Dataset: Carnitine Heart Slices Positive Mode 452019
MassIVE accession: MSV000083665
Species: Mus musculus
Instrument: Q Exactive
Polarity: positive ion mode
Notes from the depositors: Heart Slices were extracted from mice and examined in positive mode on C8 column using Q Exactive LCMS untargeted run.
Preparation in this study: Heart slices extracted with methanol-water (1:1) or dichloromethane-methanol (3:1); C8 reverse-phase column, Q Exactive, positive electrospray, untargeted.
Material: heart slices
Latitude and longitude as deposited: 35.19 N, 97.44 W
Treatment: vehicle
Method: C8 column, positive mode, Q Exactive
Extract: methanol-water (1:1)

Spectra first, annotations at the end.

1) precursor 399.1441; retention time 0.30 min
90.055 = 15 = C3H8NO2+; 97.029 = 59 = C5H5O2+; 102.055 = 24 = C4H8NO2+; 132.077 = 57 = C4H10N3O2+; 136.062 = 70; 148.004 = 100; 169.986 = 17; 180.904 = 21; 250.093 = 67 = C10H12N5O3+; 291.016 = 15.
2) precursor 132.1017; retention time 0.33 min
86.097 = 18 = C5H12N+ loss of CH2O2; 87.056 = 4; 90.055 = 100 = C3H8NO2+ loss of C3H6.
3) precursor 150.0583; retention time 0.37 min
56.050 = 68 = C3H6N+ loss of C2H6O2S; 61.011 = 32 = C2H5S+ loss of C3H7NO2; 82.014 = 12; 84.045 = 100 = C4H6NO+ loss of CH6OS; 85.048 = 19; 102.055 = 35 = C4H8NO2+ loss of CH4S; 104.053 = 40 = C4H10NS+ loss of CH2O2; 128.019 = 16; 130.050 = 16; 133.032 = 31 = C5H9O2S+ loss of NH3.

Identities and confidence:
1 (399.1441): Composition C15H23N6O5S+; not identified further.
2 (132.1017): C6H14NO2+; most likely C6H13NO2 as [M+H]+. No structure assigned. Likely class: Carboxylic acids and derivatives.
Ranked candidates for C6H13NO2 [M+H]+: 2-(propan-2-ylamino)propanoic acid, CC(C)NC(C)C(=O)O, p=0.06 | Leucine, CC(C)CC(N)C(=O)O, p=0.05 | other, p=0.89
3 (150.0583): Tentative: Methionine (C5H11NO2S, [M+H]+), S(C)CCC(N)C(=O)O, or a close isomer.
